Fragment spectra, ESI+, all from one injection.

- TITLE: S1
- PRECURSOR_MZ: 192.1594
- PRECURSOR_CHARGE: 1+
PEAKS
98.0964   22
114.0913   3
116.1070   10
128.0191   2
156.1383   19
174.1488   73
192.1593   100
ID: [M+H]+, C9H21NO3, CC(O)CN(CC(C)O)CC(C)O, Triisopropanolamine [level 2]. Retention time: 20 s.
Peaks: 98.0964: C6H12N+ loss of C3H10O3 | 114.0913: C6H12NO+ loss of C3H10O2 | 116.1070: C6H14NO+ loss of C3H8O2 | 156.1383: C9H18NO+ loss of 2 H2O | 174.1488: C9H20NO2+ loss of H2O | 192.1593: precursor

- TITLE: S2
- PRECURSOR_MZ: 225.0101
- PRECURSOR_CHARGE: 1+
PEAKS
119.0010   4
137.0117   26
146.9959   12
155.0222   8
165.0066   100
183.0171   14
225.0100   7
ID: Ion formula probably C7H10KN2O2S+. Retention time: 20 s.
Peaks: 137.0117: C4H6KN2O+ loss of C3H4OS | 146.9959: C5H4KN2O+ loss of C2H6OS | 155.0222: C4H8KN2O2+ loss of C3H2S | 165.0066: C5H6KN2O2+ loss of C2H4S | 225.0100: precursor

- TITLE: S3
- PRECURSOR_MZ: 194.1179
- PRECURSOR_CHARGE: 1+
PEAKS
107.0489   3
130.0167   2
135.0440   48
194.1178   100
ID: The ion is C11H16NO2+. Retention time: 26 s.
Peaks: 107.0489: C7H7O+ loss of C4H9NO | 135.0440: C8H7O2+ loss of C3H9N | 194.1178: precursor

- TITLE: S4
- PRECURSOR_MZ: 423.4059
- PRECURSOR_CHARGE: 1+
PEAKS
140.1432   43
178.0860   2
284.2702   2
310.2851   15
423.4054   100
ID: Ion C25H51N4O+, likely [M+H]+ of C25H50N4O; structure open. Retention time: 32 s.
Ranked candidates for C25H50N4O [M+H]+: CC1(C)CC(NCCCCCCN(C=O)C2CC(C)(C)NC(C)(C)C2)CC(C)(C)N1 6% | 2,7-bis[(2,2,6,6-tetramethylpiperidin-4-yl)amino]heptanal, CC1(C)CC(NCCCCCC(C=O)NC2CC(C)(C)NC(C)(C)C2)CC(C)(C)N1 5% | not listed 89%
Peaks: 140.1432: C9H18N+ | 310.2851: C18H36N3O+ | 423.4054: precursor

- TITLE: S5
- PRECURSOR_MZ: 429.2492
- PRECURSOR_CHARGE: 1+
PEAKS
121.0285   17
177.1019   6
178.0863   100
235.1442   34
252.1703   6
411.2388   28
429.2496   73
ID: Ion C23H33N4O4+, likely [M+H]+ of C23H32N4O4; structure open. Retention time: 59 s.
Ranked candidates for C23H32N4O4 [M+H]+: O=C(NCCCNCCCNCCCNC(=O)c1cccc(O)c1)c1cccc(O)c1 (in silico) 12% | not listed 88%
Peaks: 121.0285: C7H5O2+ | 177.1019: C10H13N2O+ | 178.0863: C10H12NO2+ | 235.1442: C13H19N2O2+ | 252.1703: C13H22N3O2+ | 411.2388: C23H31N4O3+ loss of H2O | 429.2496: precursor

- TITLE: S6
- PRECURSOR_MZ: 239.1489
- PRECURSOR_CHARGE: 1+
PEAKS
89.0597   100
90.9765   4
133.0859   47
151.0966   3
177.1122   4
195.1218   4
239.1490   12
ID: The ion is C10H23O6+. Likely class: Organooxygen compounds. Retention time: 65 s.
Peaks: 89.0597: C4H9O2+ | 133.0859: C6H13O3+ | 239.1490: precursor

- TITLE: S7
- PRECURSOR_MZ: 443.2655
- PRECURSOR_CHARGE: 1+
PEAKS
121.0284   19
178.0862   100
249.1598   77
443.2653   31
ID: Ion C24H35N4O4+, likely [M+H]+ of C24H34N4O4; structure open. Likely class: Benzene and substituted derivatives. Retention time: 77 s.
Ranked candidates for C24H34N4O4 [M+H]+: O=C(NCCCNCCCCNCCCNC(=O)c1ccccc1O)c1ccccc1O 23% | O=C(NCCCNCCCCNCCCNC(=O)c1ccc(O)cc1)c1ccc(O)cc1 (in silico) 9% | not listed 68%
Peaks: 121.0284: C7H5O2+ | 178.0862: C10H12NO2+ | 249.1598: C14H21N2O2+ | 443.2653: precursor

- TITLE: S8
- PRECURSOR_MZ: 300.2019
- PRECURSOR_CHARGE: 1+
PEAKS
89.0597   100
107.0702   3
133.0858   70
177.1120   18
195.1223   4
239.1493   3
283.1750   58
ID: C12H26O7, seen as [M+NH4]+; assigned to Hexaethylene glycol, OCCOCCOCCOCCOCCOCCO. Retention time: 109 s.
Ranked candidates for C12H26O7 [M+NH4]+: Hexaethylene glycol, OCCOCCOCCOCCOCCOCCO 95% | not listed 5%
Peaks: 89.0597: C4H9O2+ (piece *CCOCCO) | 133.0858: C6H13O3+ (piece *CCOCCOCCO) | 195.1223: C8H19O5+ (piece *OCCOCCOCCOCCO) | 283.1750: C12H27O7+ loss of NH3

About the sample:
Organism or sample type: Tunicata
Mass spectrometer: Q Exactive
Preparation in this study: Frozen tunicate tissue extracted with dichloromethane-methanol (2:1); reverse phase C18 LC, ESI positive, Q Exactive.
Study design: Didemnid tunicates were collected around Algoa Bay, extracted for untargeted LC-MS/MS. The data were used for feature-based molecular networking and GNPS ion identity networking to explore natural products across tunicate species and sites.
This injection: material: tunicate tissue; extract: dichloromethane-methanol (2:1); method: C18 reverse phase, ESI positive, Q Exactive
Title: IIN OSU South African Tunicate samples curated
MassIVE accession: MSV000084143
